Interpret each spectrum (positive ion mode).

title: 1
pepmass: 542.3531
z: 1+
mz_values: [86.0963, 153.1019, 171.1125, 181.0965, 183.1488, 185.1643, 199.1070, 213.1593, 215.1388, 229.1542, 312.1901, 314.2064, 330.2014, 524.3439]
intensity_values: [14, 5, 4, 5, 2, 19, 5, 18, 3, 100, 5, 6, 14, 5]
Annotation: C26H48N5O7+; most likely C26H47N5O7 as [M+H]+. No structure assigned. Likely class: Polypeptides. Elutes at 2.4 min.
Peak formulas, by exact mass: m/z 524.3439 C26H46N5O6+ loss of H2O; m/z 330.2014 C15H28N3O5+; m/z 314.2064 C15H28N3O4+; m/z 312.1901 C15H26N3O4+; m/z 229.1542 C11H21N2O3+; m/z 213.1593 C11H21N2O2+; m/z 199.1070 C9H15N2O3+; m/z 185.1643 C10H21N2O+; m/z 181.0965 C9H13N2O2+; m/z 153.1019 C8H13N2O+; m/z 86.0963 C5H12N+

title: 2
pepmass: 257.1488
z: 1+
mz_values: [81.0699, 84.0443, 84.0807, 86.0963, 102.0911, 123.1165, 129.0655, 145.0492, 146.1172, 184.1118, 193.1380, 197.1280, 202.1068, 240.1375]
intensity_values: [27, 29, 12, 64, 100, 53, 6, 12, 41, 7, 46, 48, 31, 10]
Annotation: Ion formula C12H21N2O4+; adduct and structure open. Elutes at 2.4 min.
Peak formulas, by exact mass: m/z 202.1068 C9H16NO4+ loss of C3H5N; m/z 197.1280 C10H17N2O2+ loss of C2H4O2; m/z 146.1172 C7H16NO2+; m/z 145.0492 C6H9O4+; m/z 129.0655 C5H9N2O2+; m/z 123.1165 C9H15+; m/z 102.0911 C5H12NO+; m/z 86.0963 C5H12N+; m/z 84.0807 C5H10N+; m/z 84.0443 C4H6NO+; m/z 81.0699 C6H9+
Possible structures for C12H20N2O4 [M+H]+ (probability): Pyroglutamylleucine methyl ester, COC(=O)C(CC(C)C)NC(=O)C1CCC(=O)N1 18%; something else 82%

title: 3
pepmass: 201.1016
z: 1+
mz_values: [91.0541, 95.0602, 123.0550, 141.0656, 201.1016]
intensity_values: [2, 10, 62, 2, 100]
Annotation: C12H13N2O+; most likely C12H12N2O as [M+H]+. No structure assigned. Elutes at 2.6 min.
Peak formulas, by exact mass: m/z 201.1016 precursor; m/z 123.0550 C6H7N2O+ loss of C6H6; m/z 95.0602 C5H7N2+
Possible structures for C12H12N2O [M+H]+ (probability): 3-benzyl-5-methyl-1H-pyrazin-2-one, Cc1c[nH]c(=O)c(Cc2ccccc2)n1 19%; Cc1cnc(Cc2ccccc2)c(=O)[nH]1 (in silico) 4%; something else 77%

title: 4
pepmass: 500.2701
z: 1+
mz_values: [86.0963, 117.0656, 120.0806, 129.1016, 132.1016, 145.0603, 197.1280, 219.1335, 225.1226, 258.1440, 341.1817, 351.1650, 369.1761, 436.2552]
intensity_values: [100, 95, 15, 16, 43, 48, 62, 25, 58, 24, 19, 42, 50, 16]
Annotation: C22H38N5O8+; most likely C22H37N5O8 as [M+H]+. No structure assigned. Likely class: Polypeptides. Elutes at 2.6 min.
Peak formulas, by exact mass: m/z 436.2552 C21H34N5O5+ loss of CH2O2 + H2O; m/z 369.1761 C16H25N4O6+; m/z 351.1650 C16H23N4O5+; m/z 341.1817 C15H25N4O5+; m/z 258.1440 C11H20N3O4+; m/z 225.1226 C11H17N2O3+; m/z 219.1335 C9H19N2O4+; m/z 197.1280 C10H17N2O2+; m/z 145.0603 C5H9N2O3+; m/z 132.1016 C6H14NO2+; m/z 129.1016 C6H13N2O+; m/z 120.0806 C8H10N+; m/z 117.0656 C4H9N2O2+; m/z 86.0963 C5H12N+

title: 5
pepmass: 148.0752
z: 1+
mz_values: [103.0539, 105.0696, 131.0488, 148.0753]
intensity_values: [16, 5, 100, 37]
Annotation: Ion formula C9H10NO+; adduct and structure open. Likely class: Cinnamic acids and derivatives. Elutes at 2.3 min.
Peak formulas, by exact mass: m/z 148.0753 precursor; m/z 131.0488 C9H7O+ loss of NH3; m/z 105.0696 C8H9+ loss of HNCO; m/z 103.0539 C8H7+ loss of CH3NO

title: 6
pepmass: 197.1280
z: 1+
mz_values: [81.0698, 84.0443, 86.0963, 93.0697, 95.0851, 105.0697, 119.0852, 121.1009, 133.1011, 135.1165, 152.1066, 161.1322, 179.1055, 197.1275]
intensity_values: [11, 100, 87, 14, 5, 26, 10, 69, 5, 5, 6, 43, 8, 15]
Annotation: Ion formula C10H17N2O2+; adduct and structure open. Elutes at 2.3 min.
Peak formulas, by exact mass: m/z 197.1275 precursor; m/z 152.1066 C9H14NO+ loss of CH3NO; m/z 121.1009 C9H13+ loss of CH4N2O2; m/z 119.0852 C9H11+ loss of CH6N2O2; m/z 105.0697 C8H9+ loss of C2H8N2O2; m/z 95.0851 C7H11+; m/z 93.0697 C7H9+; m/z 86.0963 C5H12N+; m/z 84.0443 C4H6NO+; m/z 81.0698 C6H9+
Possible structures for C10H16N2O2 [M+H]+ (probability): Fasoracetam, O=C1CCC(C(=O)N2CCCCC2)N1 16%; something else 84%

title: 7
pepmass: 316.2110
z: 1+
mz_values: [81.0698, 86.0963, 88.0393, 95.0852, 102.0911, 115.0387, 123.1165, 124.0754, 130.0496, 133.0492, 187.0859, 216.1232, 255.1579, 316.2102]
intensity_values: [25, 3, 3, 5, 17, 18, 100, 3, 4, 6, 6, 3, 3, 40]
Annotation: C16H30NO5+; most likely C16H29NO5 as [M+H]+. No structure assigned. Likely class: Fatty Acyls. Elutes at 2.5 min.
Peak formulas, by exact mass: m/z 316.2102 precursor; m/z 133.0492 C5H9O4+; m/z 123.1165 C9H15+; m/z 115.0387 C5H7O3+; m/z 102.0911 C5H12NO+; m/z 95.0852 C7H11+; m/z 81.0698 C6H9+
Possible structures for C16H29NO5 [M+H]+ (probability): COC(=O)CCC(=O)OC1CC(C)(C)N(CCO)C(C)(C)C1 (in silico) 16%; COC(=O)CCC(=O)OCCN1C(C)(C)CC(O)CC1(C)C 6%; something else 78%

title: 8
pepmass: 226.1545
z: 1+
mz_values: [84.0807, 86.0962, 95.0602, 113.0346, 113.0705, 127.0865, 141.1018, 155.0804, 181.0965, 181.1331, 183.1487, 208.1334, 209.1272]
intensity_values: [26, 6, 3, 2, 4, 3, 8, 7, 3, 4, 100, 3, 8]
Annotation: Best ion formula, uncertain: C11H20N3O2+. Elutes at 2.4 min.
Peak formulas, by exact mass: m/z 209.1272 C11H17N2O2+ loss of NH3; m/z 183.1487 C10H19N2O+ loss of HNCO; m/z 155.0804 C7H11N2O2+ loss of C4H9N; m/z 141.1018 C7H13N2O+ loss of C4H7NO; m/z 113.0705 C5H9N2O+; m/z 86.0962 C5H12N+; m/z 84.0807 C5H10N+

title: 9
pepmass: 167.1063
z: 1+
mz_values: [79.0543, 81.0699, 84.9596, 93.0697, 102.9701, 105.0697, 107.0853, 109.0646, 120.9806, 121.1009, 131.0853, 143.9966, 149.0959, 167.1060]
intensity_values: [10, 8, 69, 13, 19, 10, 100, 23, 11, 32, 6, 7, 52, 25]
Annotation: Ion formula C10H15O2+; adduct and structure open. Possibly formed in the source. Elutes at 2.2 min.
Peak formulas, by exact mass: m/z 167.1060 precursor; m/z 149.0959 C10H13O+ loss of H2O; m/z 131.0853 C10H11+ loss of 2 H2O; m/z 121.1009 C9H13+ loss of CH2O2; m/z 109.0646 C7H9O+ loss of C3H6O; m/z 107.0853 C8H11+ loss of C2H4O2; m/z 105.0697 C8H9+ loss of C2H6O2; m/z 93.0697 C7H9+ loss of C3H6O2; m/z 81.0699 C6H9+ loss of C4H6O2; m/z 79.0543 C6H7+ loss of C4H8O2

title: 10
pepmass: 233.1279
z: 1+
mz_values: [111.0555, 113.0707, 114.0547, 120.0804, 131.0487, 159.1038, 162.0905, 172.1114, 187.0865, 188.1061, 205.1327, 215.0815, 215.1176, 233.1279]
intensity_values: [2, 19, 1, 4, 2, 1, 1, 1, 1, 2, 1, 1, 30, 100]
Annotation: C13H17N2O2+; most likely C13H16N2O2 as [M+H]+. No structure assigned. Elutes at 2.6 min.
Peak formulas, by exact mass: m/z 233.1279 precursor; m/z 215.1176 C13H15N2O+ loss of H2O; m/z 205.1327 C12H17N2O+ loss of CO; m/z 188.1061 C12H14NO+ loss of CH3NO; m/z 172.1114 C12H14N+ loss of CH3NO2; m/z 131.0487 C9H7O+; m/z 120.0804 C8H10N+; m/z 114.0547 C5H8NO2+; m/z 113.0707 C5H9N2O+; m/z 111.0555 C5H7N2O+

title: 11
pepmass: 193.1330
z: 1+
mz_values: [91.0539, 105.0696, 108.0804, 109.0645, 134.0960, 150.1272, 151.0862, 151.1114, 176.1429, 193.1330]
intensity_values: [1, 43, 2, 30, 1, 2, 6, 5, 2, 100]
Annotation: C11H17N2O+; most likely C11H16N2O as [M+H]+. No structure assigned. Elutes at 2.4 min.
Peak formulas, by exact mass: m/z 193.1330 precursor; m/z 151.1114 C10H15O+ loss of CH2N2; m/z 151.0862 C8H11N2O+ loss of C3H6; m/z 109.0645 C7H9O+ loss of C4H8N2; m/z 108.0804 C7H10N+ loss of C4H7NO; m/z 105.0696 C8H9+ loss of C3H8N2O

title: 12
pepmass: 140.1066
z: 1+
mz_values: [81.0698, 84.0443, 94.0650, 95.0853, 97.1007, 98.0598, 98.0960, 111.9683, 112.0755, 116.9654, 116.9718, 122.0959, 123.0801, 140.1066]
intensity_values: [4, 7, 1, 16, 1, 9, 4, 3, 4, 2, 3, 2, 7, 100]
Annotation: Ion formula C8H14NO+; adduct and structure open. Elutes at 2.5 min.
Peak formulas, by exact mass: m/z 140.1066 precursor; m/z 123.0801 C8H11O+ loss of NH3; m/z 122.0959 C8H12N+ loss of H2O; m/z 112.0755 C6H10NO+ loss of C2H4; m/z 98.0960 C6H12N+ loss of C2H2O; m/z 98.0598 C5H8NO+ loss of C3H6; m/z 97.1007 C7H13+ loss of HNCO; m/z 95.0853 C7H11+ loss of CH3NO; m/z 94.0650 C6H8N+ loss of C2H6O; m/z 84.0443 C4H6NO+ loss of C4H8; m/z 81.0698 C6H9+ loss of C2H5NO

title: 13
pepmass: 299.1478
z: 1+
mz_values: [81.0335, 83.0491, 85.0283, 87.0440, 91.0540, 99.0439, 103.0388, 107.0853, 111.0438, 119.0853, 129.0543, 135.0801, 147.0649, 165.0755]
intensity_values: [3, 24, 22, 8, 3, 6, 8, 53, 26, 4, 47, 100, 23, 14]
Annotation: C15H23O6+; most likely C15H22O6 as [M+H]+. No structure assigned. Elutes at 2.4 min.
Peak formulas, by exact mass: m/z 165.0755 C6H13O5+; m/z 147.0649 C6H11O4+; m/z 135.0801 C9H11O+; m/z 129.0543 C6H9O3+; m/z 119.0853 C9H11+; m/z 111.0438 C6H7O2+; m/z 107.0853 C8H11+; m/z 103.0388 C4H7O3+; m/z 99.0439 C5H7O2+; m/z 87.0440 C4H7O2+; m/z 85.0283 C4H5O2+; m/z 83.0491 C5H7O+
Possible structures for C15H22O6 [M+H]+ (probability): Cc1ccc(C2OCC(O)C(C(O)C(O)CO)O2)cc1C 9%; Cc1ccc(C2OC(CO)C(O)C(C(O)CO)O2)cc1C 8%; Cc1ccc(C2OCC(O)C(C(O)C(O)CO)O2)c(C)c1 6%; something else 77%

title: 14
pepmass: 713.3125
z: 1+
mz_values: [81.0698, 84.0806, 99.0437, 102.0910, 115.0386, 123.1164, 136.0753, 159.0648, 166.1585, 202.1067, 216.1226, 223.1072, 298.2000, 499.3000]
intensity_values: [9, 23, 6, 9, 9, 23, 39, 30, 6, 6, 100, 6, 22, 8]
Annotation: C34H45N6O11+; most likely C34H44N6O11 as [M+H]+. No structure assigned. Likely class: Polypeptides. Elutes at 2.4 min.
Peak formulas, by exact mass: m/z 298.2000 C16H28NO4+; m/z 223.1072 C11H15N2O3+; m/z 216.1226 C10H18NO4+; m/z 202.1067 C9H16NO4+; m/z 166.1585 C11H20N+; m/z 159.0648 C7H11O4+; m/z 136.0753 C8H10NO+; m/z 123.1164 C9H15+; m/z 115.0386 C5H7O3+; m/z 102.0910 C5H12NO+; m/z 99.0437 C5H7O2+; m/z 84.0806 C5H10N+; m/z 81.0698 C6H9+
Possible structures for C34H44N6O11 [M+H]+ (probability): CC(C)CC(NC(=O)C1CCC(=O)N1)C(=O)NC(CO)C(=O)NC(Cc1ccc(O)cc1)C(=O)NCC(=O)NC(Cc1ccc(O)cc1)C(=O)O (in silico) 14%; CCC(C)C(NC(=O)C1CCC(=O)N1)C(=O)NC(CO)C(=O)NC(Cc1ccc(O)cc1)C(=O)NCC(=O)NC(Cc1ccc(O)cc1)C(=O)O (in silico) 4%; something else 82%

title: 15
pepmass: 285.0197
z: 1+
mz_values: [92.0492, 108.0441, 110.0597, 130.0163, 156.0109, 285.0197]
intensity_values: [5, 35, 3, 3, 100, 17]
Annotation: Putatively Sulfachloropyridazine (C10H9ClN4O2S, [M+H]+): Nc1ccc(S(=O)(=O)Nc2ccc(Cl)nn2)cc1. Belongs to Benzenoids / Benzene and substituted derivatives. Elutes at 2.4 min.
Peak formulas, by exact mass: m/z 285.0197 precursor; m/z 156.0109 C6H6NO2S+; m/z 130.0163 C4H5ClN3+; m/z 110.0597 C6H8NO+; m/z 108.0441 C6H6NO+; m/z 92.0492 C6H6N+

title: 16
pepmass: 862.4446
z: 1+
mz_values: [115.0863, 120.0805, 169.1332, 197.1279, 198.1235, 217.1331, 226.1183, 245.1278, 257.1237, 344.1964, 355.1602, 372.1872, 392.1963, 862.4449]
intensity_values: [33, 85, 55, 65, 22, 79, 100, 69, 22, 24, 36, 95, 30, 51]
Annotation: C43H60N9O10+; most likely C43H59N9O10 as [M+H]+. No structure assigned. Elutes at 2.5 min.
Peak formulas, by exact mass: m/z 862.4449 precursor; m/z 344.1964 C19H26N3O3+; m/z 245.1278 C14H17N2O2+; m/z 226.1183 C10H16N3O3+; m/z 217.1331 C13H17N2O+; m/z 198.1235 C9H16N3O2+; m/z 197.1279 C10H17N2O2+; m/z 169.1332 C9H17N2O+; m/z 120.0805 C8H10N+; m/z 115.0863 C5H11N2O+
Possible structures for C43H59N9O10 [M+H]+ (probability): CC(C)C(N)C(=O)N1CCCC1C(=O)NC(Cc1ccccc1)C(=O)NC(Cc1ccccc1)C(=O)N1CCCC1C(=O)NC(CCC(N)=O)C(=O)NC(CCC(N)=O)C(=O)O (in silico) 21%; something else 79%

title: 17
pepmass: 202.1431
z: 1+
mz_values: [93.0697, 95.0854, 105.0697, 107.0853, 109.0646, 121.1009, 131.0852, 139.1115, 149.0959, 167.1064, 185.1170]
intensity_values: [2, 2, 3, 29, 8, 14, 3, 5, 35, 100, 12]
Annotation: C10H20NO3+; most likely C10H16O3 as [M+NH4]+. No structure assigned. Elutes at 2.2 min.
Peak formulas, by exact mass: m/z 185.1170 C10H17O3+ loss of NH3; m/z 167.1064 C10H15O2+ loss of H2O + NH3; m/z 149.0959 C10H13O+ loss of 2 H2O + NH3; m/z 139.1115 C9H15O+ loss of CH5NO2; m/z 121.1009 C9H13+ loss of CH7NO3; m/z 109.0646 C7H9O+ loss of C3H11NO2; m/z 107.0853 C8H11+ loss of C2H9NO3
Possible structures for C10H16O3 [M+NH4]+ (probability): CC(=O)CCCCC1CCC(=O)O1 (in silico) 17%; CC(=O)CCC1CC(=O)OC1(C)C 3%; 6,6-dimethyl-5-(2-oxopropyl)oxan-2-one, CC(=O)CC1CCC(=O)OC1(C)C 3%; something else 77%

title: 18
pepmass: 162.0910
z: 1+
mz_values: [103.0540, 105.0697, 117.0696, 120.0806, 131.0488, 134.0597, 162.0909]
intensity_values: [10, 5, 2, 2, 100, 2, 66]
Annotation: Ion formula C10H12NO+; adduct and structure open. Elutes at 2.6 min.
Peak formulas, by exact mass: m/z 162.0909 precursor; m/z 131.0488 C9H7O+ loss of CH5N; m/z 105.0697 C8H9+ loss of C2H3NO; m/z 103.0540 C8H7+ loss of C2H5NO

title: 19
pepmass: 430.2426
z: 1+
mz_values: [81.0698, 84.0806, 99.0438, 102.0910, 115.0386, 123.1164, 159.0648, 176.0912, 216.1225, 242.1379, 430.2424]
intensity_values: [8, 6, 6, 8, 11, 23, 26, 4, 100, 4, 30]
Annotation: Ion formula C21H36NO8+; adduct and structure open. Likely class: Carboxylic acids and derivatives. Elutes at 2.4 min.
Peak formulas, by exact mass: m/z 430.2424 precursor; m/z 242.1379 C12H20NO4+; m/z 216.1225 C10H18NO4+; m/z 176.0912 C7H14NO4+; m/z 159.0648 C7H11O4+; m/z 123.1164 C9H15+; m/z 115.0386 C5H7O3+; m/z 102.0910 C5H12NO+; m/z 99.0438 C5H7O2+; m/z 84.0806 C5H10N+; m/z 81.0698 C6H9+

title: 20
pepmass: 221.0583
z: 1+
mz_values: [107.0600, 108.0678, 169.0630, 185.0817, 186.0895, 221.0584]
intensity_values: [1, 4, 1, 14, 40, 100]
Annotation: C10H10ClN4+; most likely C10H9ClN4 as [M+H]+. No structure assigned. Elutes at 2.3 min.
Peak formulas, by exact mass: m/z 221.0584 precursor; m/z 186.0895 C10H10N4+•; m/z 185.0817 C10H9N4+ loss of HCl
Possible structures for C10H9ClN4 [M+H]+ (probability): 4-N-(6-chloropyridazin-3-yl)benzene-1,4-diamine, Nc1ccc(Nc2ccc(Cl)nn2)cc1 23%; 4-N-(5-chloropyrimidin-2-yl)benzene-1,4-diamine, Nc1ccc(Nc2ncc(Cl)cn2)cc1 4%; Nc1ccc(Nc2nccc(Cl)n2)cc1 (in silico) 3%; something else 70%

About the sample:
Sample origin: Homo sapiens
Instrument: Q Exactive
Clinical group: no disease reported
Extract: methanol-water (1:1)
Method: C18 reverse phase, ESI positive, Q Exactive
Material: tooth powder
Study: phase2 1000 teeth
Tags: Teeth, Stains
MassIVE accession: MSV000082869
